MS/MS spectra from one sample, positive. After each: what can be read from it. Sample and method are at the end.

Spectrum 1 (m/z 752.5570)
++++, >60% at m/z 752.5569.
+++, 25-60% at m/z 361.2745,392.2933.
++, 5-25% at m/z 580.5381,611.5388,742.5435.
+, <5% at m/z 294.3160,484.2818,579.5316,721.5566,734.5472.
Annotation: Fragments: 611.5388 C41H71O3+, 361.2745 C23H37O3+. Composition C43H79NO7P+; not identified further. Likely class: Glycerophospholipids. Confidence 0.99. tR 7.3 min.

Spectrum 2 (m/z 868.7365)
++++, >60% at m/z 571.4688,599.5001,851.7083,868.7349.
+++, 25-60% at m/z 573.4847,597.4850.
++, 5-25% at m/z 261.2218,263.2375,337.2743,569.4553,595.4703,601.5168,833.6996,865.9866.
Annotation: Main product ions: 851.7083 C55H95O6+, 597.4850 C39H65O4+, 569.4553 C37H61O4+. [M+NH4]+ of TG 52:6, C55H94O6 (rule-based lipid annotation). tR 9.8 min.

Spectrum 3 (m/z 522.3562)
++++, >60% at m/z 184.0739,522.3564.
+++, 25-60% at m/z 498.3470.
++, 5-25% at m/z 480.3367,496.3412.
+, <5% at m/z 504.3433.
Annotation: Peaks explained: 504.3433 C26H51NO6P+, 496.3412 C24H51NO7P+, 184.0739 C5H15NO4P+. Composition C26H53NO7P+; not identified further. Likely class: Glycerophospholipids. Confidence 1.00. tR 1.6 min.

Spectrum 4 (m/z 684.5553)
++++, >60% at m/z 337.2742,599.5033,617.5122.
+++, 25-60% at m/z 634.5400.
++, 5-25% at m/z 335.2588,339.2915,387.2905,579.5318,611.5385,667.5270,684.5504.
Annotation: Composition C43H74NO5+; not identified further. Likely class: Glycerolipids. Confidence 0.95. tR 7.3 min.

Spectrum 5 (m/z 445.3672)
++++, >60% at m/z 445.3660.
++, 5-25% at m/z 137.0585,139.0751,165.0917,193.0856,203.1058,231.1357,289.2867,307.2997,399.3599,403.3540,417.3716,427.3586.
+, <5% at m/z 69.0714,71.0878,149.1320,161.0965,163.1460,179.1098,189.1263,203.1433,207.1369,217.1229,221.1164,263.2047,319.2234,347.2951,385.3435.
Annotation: Fragment formulas: 427.3586 C29H47O2+, 417.3716 C28H49O2+, 307.2997 C21H39O+, 139.0751 C8H11O2+. Composition C29H49O3+; not identified further. Confidence 0.98. tR 10.1 min.

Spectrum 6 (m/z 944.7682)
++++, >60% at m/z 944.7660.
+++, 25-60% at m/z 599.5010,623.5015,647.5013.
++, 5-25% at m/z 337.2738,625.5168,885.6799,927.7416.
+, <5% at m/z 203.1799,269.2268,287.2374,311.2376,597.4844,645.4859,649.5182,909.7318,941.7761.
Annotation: Assigned ions: 927.7416 C61H99O6+, 647.5013 C43H67O4+, 625.5168 C41H69O4+, 623.5015 C41H67O4+, 599.5010 C39H67O4+, 337.2738 C21H37O3+. Composition C61H102NO6+; not identified further. Likely class: Glycerolipids. Confidence 1.00. tR 9.9 min.

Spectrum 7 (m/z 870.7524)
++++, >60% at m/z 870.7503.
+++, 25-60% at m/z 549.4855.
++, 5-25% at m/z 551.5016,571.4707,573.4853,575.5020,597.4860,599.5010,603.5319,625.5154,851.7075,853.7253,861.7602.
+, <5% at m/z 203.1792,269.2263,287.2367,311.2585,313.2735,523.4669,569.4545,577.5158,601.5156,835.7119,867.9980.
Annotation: Peaks explained: 853.7253 C55H97O6+, 597.4860 C39H65O4+, 551.5016 C35H67O4+, 549.4855 C35H65O4+. Lipid: TG 52:5 (C55H96O6, [M+NH4]+). Sum composition; the individual chains are not resolved. tR 10.1 min.

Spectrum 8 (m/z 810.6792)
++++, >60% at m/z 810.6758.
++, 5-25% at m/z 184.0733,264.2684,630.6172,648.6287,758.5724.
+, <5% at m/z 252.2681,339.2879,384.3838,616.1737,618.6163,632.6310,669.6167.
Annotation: Fragments: 648.6287 C42H82NO3+, 630.6172 C42H80NO2+, 264.2684 C18H34N+. [M+H]+ of HexCer 18:1;O2/24:1, C48H91NO8 (rule-based lipid annotation). tR 8.2 min.

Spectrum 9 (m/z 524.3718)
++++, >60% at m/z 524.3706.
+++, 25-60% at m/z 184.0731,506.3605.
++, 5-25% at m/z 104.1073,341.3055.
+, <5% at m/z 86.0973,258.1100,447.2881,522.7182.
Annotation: Fragment formulas: 506.3605 C26H53NO6P+, 447.2881 C23H44O6P+, 341.3055 C21H41O3+, 258.1100 C8H21NO6P+, 184.0731 C5H15NO4P+, 104.1073 C5H14NO+. Lipid: LPC 18:0 (C26H54NO7P, [M+H]+). Branching and the place of the chain on the backbone are not determined. tR 2.4 min.

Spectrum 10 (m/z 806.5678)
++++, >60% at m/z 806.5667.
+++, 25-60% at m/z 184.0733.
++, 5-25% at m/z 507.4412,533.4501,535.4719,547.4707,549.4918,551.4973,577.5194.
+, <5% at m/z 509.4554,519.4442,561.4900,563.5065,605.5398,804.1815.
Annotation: Fragment formulas: 577.5194 C37H69O4+, 184.0733 C5H15NO4P+. phosphatidylcholine; PC 38:6; C46H80NO8P; [M+H]+. tR 10.0 min.

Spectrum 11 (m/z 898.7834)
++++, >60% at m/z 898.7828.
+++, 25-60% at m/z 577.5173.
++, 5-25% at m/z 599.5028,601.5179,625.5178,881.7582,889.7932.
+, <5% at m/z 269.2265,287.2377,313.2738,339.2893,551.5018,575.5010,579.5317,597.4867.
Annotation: Main product ions: 625.5178 C41H69O4+, 599.5028 C39H67O4+, 577.5173 C37H69O4+. [M+NH4]+ of TG 54:5, C57H100O6 (rule-based lipid annotation). tR 10.4 min.

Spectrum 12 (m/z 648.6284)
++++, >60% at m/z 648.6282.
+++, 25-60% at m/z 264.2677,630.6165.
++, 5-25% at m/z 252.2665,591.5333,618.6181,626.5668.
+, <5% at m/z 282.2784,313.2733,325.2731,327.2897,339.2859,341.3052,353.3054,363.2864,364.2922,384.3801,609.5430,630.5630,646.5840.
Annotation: Fragments: 630.6165 C42H80NO2+, 618.6181 C41H80NO2+, 264.2677 C18H34N+. Lipid: Cer 18:1;O2/24:1 (C42H81NO3, [M+H]+). tR 8.2 min.

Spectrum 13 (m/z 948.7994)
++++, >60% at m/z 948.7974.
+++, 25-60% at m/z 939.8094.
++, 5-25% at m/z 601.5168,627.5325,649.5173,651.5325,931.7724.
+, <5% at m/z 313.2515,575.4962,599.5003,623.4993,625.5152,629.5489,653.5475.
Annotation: Main product ions: 931.7724 C61H103O6+, 651.5325 C43H71O4+. Level 3: TG 58:8 | C61H102O6 | [M+NH4]+. tR 10.2 min.

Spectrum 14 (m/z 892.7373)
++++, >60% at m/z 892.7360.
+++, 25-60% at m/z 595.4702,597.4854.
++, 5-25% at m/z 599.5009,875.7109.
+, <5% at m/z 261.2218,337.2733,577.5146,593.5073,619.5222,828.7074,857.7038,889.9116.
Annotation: Fragments: 597.4854 C39H65O4+, 595.4702 C39H63O4+. [M+NH4]+ of TG 54:8, C57H94O6 (rule-based lipid annotation). tR 9.6 min.

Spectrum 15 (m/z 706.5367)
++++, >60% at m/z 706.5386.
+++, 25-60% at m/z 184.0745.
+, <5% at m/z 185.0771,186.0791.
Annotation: PC 30:0, C38H76NO8P, [M+H]+; phosphatidylcholine by its class-specific fragments. tR 5.9 min.

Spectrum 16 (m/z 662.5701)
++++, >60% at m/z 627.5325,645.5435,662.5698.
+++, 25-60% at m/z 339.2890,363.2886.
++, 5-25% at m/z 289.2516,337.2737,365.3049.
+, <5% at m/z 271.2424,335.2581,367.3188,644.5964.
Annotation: Fragments are those of a diacylglycerol. Mass fits DG 18:1_20:3, C41H72O5, as [M+NH4]+. tR 7.8 min.

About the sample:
Species: Rattus norvegicus
Preparation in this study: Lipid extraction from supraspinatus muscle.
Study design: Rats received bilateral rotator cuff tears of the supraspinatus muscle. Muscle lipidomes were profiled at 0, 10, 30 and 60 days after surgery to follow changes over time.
Time: 10 days after surgery
Material: supraspinatus muscle
Setting: right shoulder
Health: rotator cuff tear
Title: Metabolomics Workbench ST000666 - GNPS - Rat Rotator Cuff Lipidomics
